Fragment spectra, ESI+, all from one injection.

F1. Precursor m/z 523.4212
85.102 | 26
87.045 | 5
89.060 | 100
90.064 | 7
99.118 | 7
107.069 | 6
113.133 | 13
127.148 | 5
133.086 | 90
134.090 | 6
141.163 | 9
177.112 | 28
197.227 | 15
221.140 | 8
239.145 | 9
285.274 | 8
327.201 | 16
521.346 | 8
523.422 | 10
C28H59O8+; most likely C28H58O8 as [M+H]+. No structure assigned. tR 317 s.
Peaks: 85.102 C6H13+; 87.045 C4H7O2+; 107.069 C4H11O3+; 113.133 C8H17+; 127.148 C9H19+; 141.163 C10H21+; 197.227 C14H29+; 327.201 C14H31O8+ (loss of C14H28); 523.422 C28H59O8+ (precursor)
Structure candidates for C28H58O8 [M+H]+, most likely first: CCCCCCCCCCCCCCOCCOCCOCCOCCOCCOCCOCCO: 0.45; none of these: 0.55

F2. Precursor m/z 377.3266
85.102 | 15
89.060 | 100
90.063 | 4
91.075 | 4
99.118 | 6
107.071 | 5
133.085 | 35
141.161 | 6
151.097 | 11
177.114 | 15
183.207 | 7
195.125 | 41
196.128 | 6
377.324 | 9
C21H45O5+; most likely C21H44O5 as [M+H]+. No structure assigned. Likely class: Organooxygen compounds. tR 312 s.
Peaks: 85.102 C6H13+; 91.075 C4H11O2+; 107.071 C4H11O3+; 151.097 C6H15O4+; 377.324 C21H45O5+ (precursor)
Structure candidates for C21H44O5 [M+H]+, most likely first: 2-[2-[2-(2-tridecoxyethoxy)ethoxy]ethoxy]ethanol, CCCCCCCCCCCCCOCCOCCOCCOCCO: 0.43; 2-[2-[2-[2-(11-methyldodecoxy)ethoxy]ethoxy]ethoxy]ethanol, CC(C)CCCCCCCCCCOCCOCCOCCOCCO: 0.05; none of these: 0.52

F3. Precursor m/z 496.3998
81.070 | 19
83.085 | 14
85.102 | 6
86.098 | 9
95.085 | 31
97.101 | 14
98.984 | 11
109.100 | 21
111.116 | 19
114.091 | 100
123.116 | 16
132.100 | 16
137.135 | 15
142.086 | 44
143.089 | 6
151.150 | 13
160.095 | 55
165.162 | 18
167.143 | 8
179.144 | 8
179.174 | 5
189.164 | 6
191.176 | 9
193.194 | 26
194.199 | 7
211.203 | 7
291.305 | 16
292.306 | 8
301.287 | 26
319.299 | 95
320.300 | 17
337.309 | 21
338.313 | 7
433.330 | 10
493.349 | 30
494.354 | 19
Orlistat, CCCCCCCCCCCC(CC1OC(=O)C1CCCCCC)OC(=O)C(CC(C)C)NC=O or a close isomer (C29H53NO5, [M+H]+). tR 402 s.
Peaks: 81.070 C6H9+; 83.085 C6H11+; 85.102 C6H13+; 95.085 C7H11+; 97.101 C7H13+; 111.116 C8H15+; 114.091 C6H12NO+; 123.116 C9H15+; 142.086 C7H12NO2+; 167.143 C11H19O+; 189.164 C14H21+; 193.194 C14H25+; 291.305 C21H39+; 319.299 C22H39O+ (loss of C7H15NO4); 337.309 C22H41O2+ (loss of C7H13NO3); 433.330 C27H45O4+ (loss of C2H9NO)
Structure candidates for C29H53NO5 [M+H]+, most likely first: Orlistat, CCCCCCCCCCCC(CC1OC(=O)C1CCCCCC)OC(=O)C(CC(C)C)NC=O: 0.12; CCCCCCCCCCCC1CC(OC(=O)C(CC(C)C)NC=O)C(CCCCCC)C(=O)O1: 0.08; CCCCCCCCCC(CC1OC(=O)C1CCCCCCCC)OC(=O)C(CC(C)C)NC=O: 0.08; CCCCCCC1C(=O)OC1CC(CCCCCCCCC(C)C)OC(=O)C(CC(C)C)NC=O: 0.07; CCCCCCCCCCCC(CC1OC(=O)C1CCCCCC)OC(=O)C(NC=O)C(C)CC: 0.04; none of these: 0.61

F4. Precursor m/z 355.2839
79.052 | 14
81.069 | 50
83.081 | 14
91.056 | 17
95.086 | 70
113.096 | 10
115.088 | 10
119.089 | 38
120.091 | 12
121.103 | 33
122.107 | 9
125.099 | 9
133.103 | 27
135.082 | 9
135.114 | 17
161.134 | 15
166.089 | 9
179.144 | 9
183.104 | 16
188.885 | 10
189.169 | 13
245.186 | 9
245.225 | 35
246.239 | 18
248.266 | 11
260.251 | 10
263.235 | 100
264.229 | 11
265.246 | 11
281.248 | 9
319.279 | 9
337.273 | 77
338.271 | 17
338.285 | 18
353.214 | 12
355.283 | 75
Ion formula C21H39O4+; adduct and structure open. tR 313 s.
Peaks: 81.069 C6H9+; 95.086 C7H11+; 113.096 C7H13O+; 245.225 C18H29+ (loss of C3H10O4); 263.235 C18H31O+ (loss of C3H8O3); 281.248 C18H33O2+ (loss of C3H6O2); 337.273 C21H37O3+ (loss of H2O); 355.283 C21H39O4+ (precursor)

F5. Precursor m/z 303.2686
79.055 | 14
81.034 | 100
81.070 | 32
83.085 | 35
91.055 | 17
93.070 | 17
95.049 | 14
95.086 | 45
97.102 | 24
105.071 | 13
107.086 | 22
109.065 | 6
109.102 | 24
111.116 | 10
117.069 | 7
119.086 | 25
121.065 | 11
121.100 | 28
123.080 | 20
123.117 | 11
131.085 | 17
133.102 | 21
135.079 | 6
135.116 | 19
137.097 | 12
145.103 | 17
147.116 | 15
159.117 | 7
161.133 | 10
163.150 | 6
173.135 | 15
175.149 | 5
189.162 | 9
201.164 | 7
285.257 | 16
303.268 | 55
Ion formula C21H35O+; adduct and structure open. tR 347 s.
Peaks: 79.055 C6H7+; 81.034 C5H5O+; 81.070 C6H9+; 83.085 C6H11+; 91.055 C7H7+; 93.070 C7H9+; 95.049 C6H7O+; 95.086 C7H11+; 97.102 C7H13+; 107.086 C8H11+ (loss of C13H24O); 109.065 C7H9O+ (loss of C14H26); 109.102 C8H13+ (loss of C13H22O); 111.116 C8H15+ (loss of C13H20O); 117.069 C9H9+ (loss of C12H26O); 119.086 C9H11+ (loss of C12H24O); 121.065 C8H9O+ (loss of C13H26); 121.100 C9H13+ (loss of C12H22O); 123.080 C8H11O+ (loss of C13H24); 123.117 C9H15+ (loss of C12H20O); 131.085 C10H11+ (loss of C11H24O); 133.102 C10H13+ (loss of C11H22O); 135.116 C10H15+ (loss of C11H20O); 147.116 C11H15+ (loss of C10H20O); 159.117 C12H15+ (loss of C9H20O); 161.133 C12H17+ (loss of C9H18O); 175.149 C13H19+ (loss of C8H16O); 201.164 C15H21+ (loss of C6H14O); 285.257 C21H33+ (loss of H2O); 303.268 C21H35O+ (precursor)
Structure candidates for C21H34O [M+H]+, most likely first: 2-[(8Z,11Z)-heptadeca-8,11-dienyl]furan, CCCCCC=CCC=CCCCCCCCc1ccco1: 0.11; none of these: 0.89

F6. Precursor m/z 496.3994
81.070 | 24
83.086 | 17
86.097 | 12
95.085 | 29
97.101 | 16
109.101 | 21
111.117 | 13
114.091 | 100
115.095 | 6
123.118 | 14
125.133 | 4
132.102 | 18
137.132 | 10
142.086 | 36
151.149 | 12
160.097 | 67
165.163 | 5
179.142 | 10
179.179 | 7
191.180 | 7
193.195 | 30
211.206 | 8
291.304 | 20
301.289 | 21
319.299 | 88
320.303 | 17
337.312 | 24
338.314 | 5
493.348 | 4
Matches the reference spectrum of Orlistat. Formula C29H53NO5, ion [M+H]+, structure CCCCCCCCCCCC(CC1OC(=O)C1CCCCCC)OC(=O)C(CC(C)C)NC=O. Chain, branch and double-bond positions are not determined. tR 404 s.
Peaks: 81.070 C6H9+; 83.086 C6H11+; 86.097 C5H12N+; 95.085 C7H11+; 97.101 C7H13+; 109.101 C8H13+; 111.117 C8H15+; 114.091 C6H12NO+; 123.118 C9H15+; 125.133 C9H17+; 132.102 C6H14NO2+; 137.132 C10H17+; 142.086 C7H12NO2+; 151.149 C11H19+; 160.097 C7H14NO3+; 165.163 C12H21+; 179.142 C12H19O+; 179.179 C13H23+; 191.180 C14H23+; 193.195 C14H25+; 211.206 C14H27O+; 291.304 C21H39+; 301.289 C22H37+ (loss of C7H17NO5); 319.299 C22H39O+ (loss of C7H15NO4); 337.312 C22H41O2+ (loss of C7H13NO3)

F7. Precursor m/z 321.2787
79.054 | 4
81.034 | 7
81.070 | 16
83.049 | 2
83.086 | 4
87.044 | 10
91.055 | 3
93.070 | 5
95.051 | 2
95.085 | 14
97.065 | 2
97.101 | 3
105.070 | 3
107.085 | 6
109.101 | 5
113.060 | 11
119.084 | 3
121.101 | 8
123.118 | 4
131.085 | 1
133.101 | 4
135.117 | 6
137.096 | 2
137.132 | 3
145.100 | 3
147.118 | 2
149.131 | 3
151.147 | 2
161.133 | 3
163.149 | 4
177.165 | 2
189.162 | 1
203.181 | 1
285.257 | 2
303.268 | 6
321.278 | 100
Ion formula C21H37O2+; adduct and structure open. tR 312 s.
Peaks: 79.054 C6H7+; 81.034 C5H5O+; 81.070 C6H9+; 83.049 C5H7O+; 83.086 C6H11+; 87.044 C4H7O2+; 91.055 C7H7+; 93.070 C7H9+; 95.085 C7H11+; 97.065 C6H9O+; 97.101 C7H13+; 105.070 C8H9+; 107.085 C8H11+; 109.101 C8H13+; 113.060 C6H9O2+; 119.084 C9H11+; 121.101 C9H13+; 123.118 C9H15+ (loss of C12H22O2); 131.085 C10H11+ (loss of C11H26O2); 133.101 C10H13+ (loss of C11H24O2); 135.117 C10H15+ (loss of C11H22O2); 137.096 C9H13O+ (loss of C12H24O); 137.132 C10H17+ (loss of C11H20O2); 145.100 C11H13+ (loss of C10H24O2); 161.133 C12H17+ (loss of C9H20O2); 203.181 C15H23+ (loss of C6H14O2); 285.257 C21H33+ (loss of 2 H2O); 303.268 C21H35O+ (loss of H2O); 321.278 C21H37O2+ (precursor)

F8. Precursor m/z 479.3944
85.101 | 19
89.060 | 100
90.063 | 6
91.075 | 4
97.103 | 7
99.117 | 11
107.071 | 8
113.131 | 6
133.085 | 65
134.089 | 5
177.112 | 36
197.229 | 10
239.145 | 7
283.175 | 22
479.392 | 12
C26H55O7+; most likely C26H54O7 as [M+H]+. No structure assigned. tR 322 s.
Peaks: 85.101 C6H13+; 91.075 C4H11O2+; 99.117 C7H15+; 107.071 C4H11O3+; 283.175 C12H27O7+ (loss of C14H28); 479.392 C26H55O7+ (precursor)
Structure candidates for C26H54O7 [M+H]+, most likely first: 3,6,9,12,15,18-Hexaoxadotriacontan-1-ol, CCCCCCCCCCCCCCOCCOCCOCCOCCOCCOCCO: 0.47; none of these: 0.53

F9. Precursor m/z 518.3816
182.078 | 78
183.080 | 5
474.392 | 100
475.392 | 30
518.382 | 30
[M+Na]+ of Orlistat (C29H53NO5); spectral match. CCCCCCCCCCCC(CC1OC(=O)C1CCCCCC)OC(=O)C(CC(C)C)NC=O The spectrum does not place double bonds or branches. tR 404 s.
Peaks: 182.078 C7H13NNaO3+; 474.392 C28H53NNaO3+ (loss of CO2); 518.382 C29H53NNaO5+ (precursor)

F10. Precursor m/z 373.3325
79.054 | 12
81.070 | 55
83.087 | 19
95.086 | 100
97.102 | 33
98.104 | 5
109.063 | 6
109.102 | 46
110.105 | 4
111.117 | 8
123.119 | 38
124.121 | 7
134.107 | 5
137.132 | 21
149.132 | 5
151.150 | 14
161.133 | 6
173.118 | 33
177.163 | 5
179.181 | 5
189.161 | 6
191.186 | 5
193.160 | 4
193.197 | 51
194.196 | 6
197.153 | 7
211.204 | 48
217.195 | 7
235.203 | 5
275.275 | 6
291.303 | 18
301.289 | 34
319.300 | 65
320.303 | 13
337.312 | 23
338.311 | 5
C22H45O4+; most likely C22H44O4 as [M+H]+. No structure assigned. Likely class: Fatty Acyls. tR 347 s.
Peaks: 79.054 C6H7+; 81.070 C6H9+; 95.086 C7H11+; 97.102 C7H13+; 109.102 C8H13+; 111.117 C8H15+; 137.132 C10H17+; 149.132 C11H17+; 161.133 C12H17+; 173.118 C9H17O3+; 177.163 C13H21+ (loss of C9H24O4); 197.153 C12H21O2+ (loss of C10H24O2); 275.275 C20H35+ (loss of C2H10O4); 291.303 C21H39+ (loss of CH6O4); 301.289 C22H37+ (loss of H8O4); 319.300 C22H39O+ (loss of 3 H2O); 337.312 C22H41O2+ (loss of 2 H2O)

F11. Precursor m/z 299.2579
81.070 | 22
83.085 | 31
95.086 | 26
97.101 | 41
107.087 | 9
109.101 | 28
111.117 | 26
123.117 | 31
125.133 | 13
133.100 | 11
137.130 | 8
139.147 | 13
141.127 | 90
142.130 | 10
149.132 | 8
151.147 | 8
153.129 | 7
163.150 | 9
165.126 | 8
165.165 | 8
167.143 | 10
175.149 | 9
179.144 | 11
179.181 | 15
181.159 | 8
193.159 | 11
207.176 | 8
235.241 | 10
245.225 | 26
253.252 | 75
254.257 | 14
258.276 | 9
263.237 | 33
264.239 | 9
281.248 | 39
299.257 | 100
Ion formula C18H35O3+; adduct and structure open. Likely class: Fatty Acyls. tR 308 s.
Peaks: 81.070 C6H9+; 83.085 C6H11+; 95.086 C7H11+; 97.101 C7H13+; 107.087 C8H11+ (loss of C10H24O3); 109.101 C8H13+ (loss of C10H22O3); 111.117 C8H15+ (loss of C10H20O3); 123.117 C9H15+ (loss of C9H20O3); 125.133 C9H17+ (loss of C9H18O3); 141.127 C9H17O+ (loss of C9H18O2); 149.132 C11H17+ (loss of C7H18O3); 167.143 C11H19O+ (loss of C7H16O2); 181.159 C12H21O+ (loss of C6H14O2); 235.241 C17H31+ (loss of CH2O2 + H2O); 245.225 C18H29+ (loss of 3 H2O); 253.252 C17H33O+ (loss of CH2O2); 263.237 C18H31O+ (loss of 2 H2O); 281.248 C18H33O2+ (loss of H2O); 299.257 C18H35O3+ (precursor)

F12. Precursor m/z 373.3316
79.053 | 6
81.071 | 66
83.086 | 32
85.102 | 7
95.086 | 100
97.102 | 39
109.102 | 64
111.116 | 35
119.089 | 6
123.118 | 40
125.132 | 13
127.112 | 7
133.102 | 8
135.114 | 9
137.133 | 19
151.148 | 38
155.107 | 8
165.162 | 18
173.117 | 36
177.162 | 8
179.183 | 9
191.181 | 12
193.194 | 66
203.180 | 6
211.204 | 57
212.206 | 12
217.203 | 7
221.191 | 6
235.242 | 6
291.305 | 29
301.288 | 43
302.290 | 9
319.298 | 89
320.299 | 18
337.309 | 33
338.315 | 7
C22H45O4+; most likely C22H44O4 as [M+H]+. No structure assigned. Likely class: Fatty Acyls. tR 348 s.
Peaks: 81.071 C6H9+; 83.086 C6H11+; 85.102 C6H13+; 95.086 C7H11+; 97.102 C7H13+; 109.102 C8H13+; 111.116 C8H15+; 125.132 C9H17+; 127.112 C8H15O+; 133.102 C10H13+; 137.133 C10H17+; 151.148 C11H19+; 155.107 C9H15O2+; 173.117 C9H17O3+; 193.194 C14H25+ (loss of C8H20O4); 203.180 C15H23+ (loss of C7H22O4); 291.305 C21H39+ (loss of CH6O4); 301.288 C22H37+ (loss of H8O4); 319.298 C22H39O+ (loss of 3 H2O); 337.309 C22H41O2+ (loss of 2 H2O)

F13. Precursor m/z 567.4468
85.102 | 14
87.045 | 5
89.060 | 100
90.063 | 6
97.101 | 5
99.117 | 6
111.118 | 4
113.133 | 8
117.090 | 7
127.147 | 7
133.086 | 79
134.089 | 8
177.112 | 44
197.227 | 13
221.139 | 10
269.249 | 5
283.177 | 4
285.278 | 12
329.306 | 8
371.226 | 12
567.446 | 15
C30H63O9+; most likely C30H62O9 as [M+H]+. No structure assigned. tR 314 s.
Peaks: 85.102 C6H13+; 87.045 C4H7O2+; 89.060 C4H9O2+; 97.101 C7H13+; 99.117 C7H15+; 113.133 C8H17+; 117.090 C6H13O2+; 127.147 C9H19+; 133.086 C6H13O3+; 177.112 C8H17O4+; 197.227 C14H29+; 221.139 C10H21O5+; 283.177 C12H27O7+; 285.278 C18H37O2+; 329.306 C20H41O3+; 371.226 C16H35O9+ (loss of C14H28); 567.446 C30H63O9+ (precursor)
Structure candidates for C30H62O9 [M+H]+, most likely first: CCCCCCCCCCCCCCOCCOCCOCCOCCOCCOCCOCCOCCO: 0.49; none of these: 0.51

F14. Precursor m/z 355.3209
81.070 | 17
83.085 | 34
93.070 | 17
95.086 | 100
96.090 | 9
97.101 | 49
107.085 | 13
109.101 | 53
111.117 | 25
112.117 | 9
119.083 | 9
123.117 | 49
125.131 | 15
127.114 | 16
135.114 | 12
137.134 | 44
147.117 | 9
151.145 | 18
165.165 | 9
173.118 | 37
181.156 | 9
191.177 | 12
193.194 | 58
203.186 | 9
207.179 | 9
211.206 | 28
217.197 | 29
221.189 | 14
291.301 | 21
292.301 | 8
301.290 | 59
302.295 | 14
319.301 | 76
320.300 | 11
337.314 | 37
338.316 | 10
Precursor ion composition C22H43O3+; no structure assigned. tR 396 s.
Peaks: 81.070 C6H9+; 83.085 C6H11+; 93.070 C7H9+; 95.086 C7H11+; 97.101 C7H13+; 107.085 C8H11+; 109.101 C8H13+; 111.117 C8H15+; 123.117 C9H15+; 147.117 C11H15+; 173.118 C9H17O3+ (loss of C13H26); 193.194 C14H25+ (loss of C8H18O3); 211.206 C14H27O+ (loss of C8H16O2); 301.290 C22H37+ (loss of 3 H2O); 319.301 C22H39O+ (loss of 2 H2O)

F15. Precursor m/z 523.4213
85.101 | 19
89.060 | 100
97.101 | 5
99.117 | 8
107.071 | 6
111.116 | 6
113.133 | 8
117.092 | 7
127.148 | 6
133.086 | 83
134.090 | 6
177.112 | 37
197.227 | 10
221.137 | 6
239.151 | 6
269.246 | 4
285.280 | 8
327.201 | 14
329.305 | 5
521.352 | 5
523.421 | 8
C28H59O8+; most likely C28H58O8 as [M+H]+. No structure assigned. Likely class: Organooxygen compounds. tR 318 s.
Peaks: 85.101 C6H13+; 97.101 C7H13+; 99.117 C7H15+; 107.071 C4H11O3+; 111.116 C8H15+; 113.133 C8H17+; 117.092 C6H13O2+; 127.148 C9H19+; 197.227 C14H29+; 269.246 C17H33O2+; 285.280 C18H37O2+; 327.201 C14H31O8+ (loss of C14H28); 329.305 C20H41O3+ (loss of C8H18O5); 523.421 C28H59O8+ (precursor)
Structure candidates for C28H58O8 [M+H]+, most likely first: CCCCCCCCCCCCCCOCCOCCOCCOCCOCCOCCOCCO: 0.45; none of these: 0.55

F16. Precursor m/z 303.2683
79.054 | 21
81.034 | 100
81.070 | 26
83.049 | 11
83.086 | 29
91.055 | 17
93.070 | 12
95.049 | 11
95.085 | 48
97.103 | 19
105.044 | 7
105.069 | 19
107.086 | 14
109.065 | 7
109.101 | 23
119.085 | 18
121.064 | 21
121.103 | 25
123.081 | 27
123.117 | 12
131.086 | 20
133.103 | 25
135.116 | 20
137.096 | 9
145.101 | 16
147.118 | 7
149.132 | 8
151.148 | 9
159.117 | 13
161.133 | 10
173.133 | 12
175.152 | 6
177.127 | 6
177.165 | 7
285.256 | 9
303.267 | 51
Ion formula C21H35O+; adduct and structure open. tR 346 s.
Peaks: 79.054 C6H7+; 81.034 C5H5O+; 81.070 C6H9+; 83.049 C5H7O+; 83.086 C6H11+; 91.055 C7H7+; 93.070 C7H9+; 95.049 C6H7O+; 95.085 C7H11+; 105.069 C8H9+ (loss of C13H26O); 107.086 C8H11+ (loss of C13H24O); 109.065 C7H9O+ (loss of C14H26); 109.101 C8H13+ (loss of C13H22O); 119.085 C9H11+ (loss of C12H24O); 121.064 C8H9O+ (loss of C13H26); 123.081 C8H11O+ (loss of C13H24); 123.117 C9H15+ (loss of C12H20O); 131.086 C10H11+ (loss of C11H24O); 135.116 C10H15+ (loss of C11H20O); 137.096 C9H13O+ (loss of C12H22); 145.101 C11H13+ (loss of C10H22O); 147.118 C11H15+ (loss of C10H20O); 149.132 C11H17+ (loss of C10H18O); 151.148 C11H19+ (loss of C10H16O); 159.117 C12H15+ (loss of C9H20O); 161.133 C12H17+ (loss of C9H18O); 173.133 C13H17+ (loss of C8H18O); 177.127 C12H17O+ (loss of C9H18); 177.165 C13H21+ (loss of C8H14O); 285.256 C21H33+ (loss of H2O); 303.267 C21H35O+ (precursor)
Structure candidates for C21H34O [M+H]+, most likely first: 2-[(8Z,11Z)-heptadeca-8,11-dienyl]furan, CCCCCC=CCC=CCCCCCCCc1ccco1: 0.11; none of these: 0.89

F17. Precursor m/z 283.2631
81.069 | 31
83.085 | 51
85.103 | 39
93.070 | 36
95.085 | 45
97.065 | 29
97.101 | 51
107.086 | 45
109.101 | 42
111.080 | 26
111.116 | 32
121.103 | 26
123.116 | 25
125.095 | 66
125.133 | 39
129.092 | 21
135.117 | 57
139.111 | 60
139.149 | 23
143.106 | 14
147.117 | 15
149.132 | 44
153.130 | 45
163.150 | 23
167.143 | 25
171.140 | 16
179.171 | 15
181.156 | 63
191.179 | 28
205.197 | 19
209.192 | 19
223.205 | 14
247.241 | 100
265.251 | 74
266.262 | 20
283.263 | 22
Ion formula C18H35O2+; adduct and structure open. Possibly formed in the source. tR 394 s.
Peaks: 83.085 C6H11+; 93.070 C7H9+ (loss of C11H26O2); 95.085 C7H11+ (loss of C11H24O2); 97.065 C6H9O+ (loss of C12H26O); 97.101 C7H13+ (loss of C11H22O2); 107.086 C8H11+ (loss of C10H24O2); 109.101 C8H13+ (loss of C10H22O2); 111.080 C7H11O+ (loss of C11H24O); 123.116 C9H15+ (loss of C9H20O2); 125.133 C9H17+ (loss of C9H18O2); 129.092 C7H13O2+ (loss of C11H22); 135.117 C10H15+ (loss of C8H20O2); 139.111 C9H15O+ (loss of C9H20O); 139.149 C10H19+ (loss of C8H16O2); 143.106 C8H15O2+ (loss of C10H20); 147.117 C11H15+ (loss of C7H20O2); 149.132 C11H17+ (loss of C7H18O2); 167.143 C11H19O+ (loss of C7H16O); 223.205 C15H27O+ (loss of C3H8O); 247.241 C18H31+ (loss of 2 H2O); 265.251 C18H33O+ (loss of H2O); 283.263 C18H35O2+ (precursor)

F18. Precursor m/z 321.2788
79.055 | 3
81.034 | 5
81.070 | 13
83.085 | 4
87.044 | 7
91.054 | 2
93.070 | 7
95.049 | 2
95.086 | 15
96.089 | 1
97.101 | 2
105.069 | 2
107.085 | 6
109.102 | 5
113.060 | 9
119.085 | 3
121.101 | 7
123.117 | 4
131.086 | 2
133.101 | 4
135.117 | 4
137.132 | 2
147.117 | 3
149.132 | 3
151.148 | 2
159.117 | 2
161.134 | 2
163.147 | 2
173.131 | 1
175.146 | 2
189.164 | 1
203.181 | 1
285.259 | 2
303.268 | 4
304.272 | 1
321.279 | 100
Ion formula C21H37O2+; adduct and structure open. tR 311 s.
Peaks: 79.055 C6H7+; 81.034 C5H5O+; 81.070 C6H9+; 83.085 C6H11+; 87.044 C4H7O2+; 91.054 C7H7+; 93.070 C7H9+; 95.049 C6H7O+; 95.086 C7H11+; 97.101 C7H13+; 105.069 C8H9+; 107.085 C8H11+; 109.102 C8H13+; 113.060 C6H9O2+; 119.085 C9H11+; 121.101 C9H13+; 123.117 C9H15+ (loss of C12H22O2); 131.086 C10H11+ (loss of C11H26O2); 133.101 C10H13+ (loss of C11H24O2); 135.117 C10H15+ (loss of C11H22O2); 137.132 C10H17+ (loss of C11H20O2); 147.117 C11H15+ (loss of C10H22O2); 149.132 C11H17+ (loss of C10H20O2); 151.148 C11H19+ (loss of C10H18O2); 159.117 C12H15+ (loss of C9H22O2); 163.147 C12H19+ (loss of C9H18O2); 173.131 C13H17+ (loss of C8H20O2); 189.164 C14H21+ (loss of C7H16O2); 203.181 C15H23+ (loss of C6H14O2); 285.259 C21H33+ (loss of 2 H2O); 303.268 C21H35O+ (loss of H2O); 321.279 C21H37O2+ (precursor)

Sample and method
Species: Homo sapiens
Acquired on: maXis
Sample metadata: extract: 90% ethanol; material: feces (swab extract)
Study: AMG 500 09202016
Tags: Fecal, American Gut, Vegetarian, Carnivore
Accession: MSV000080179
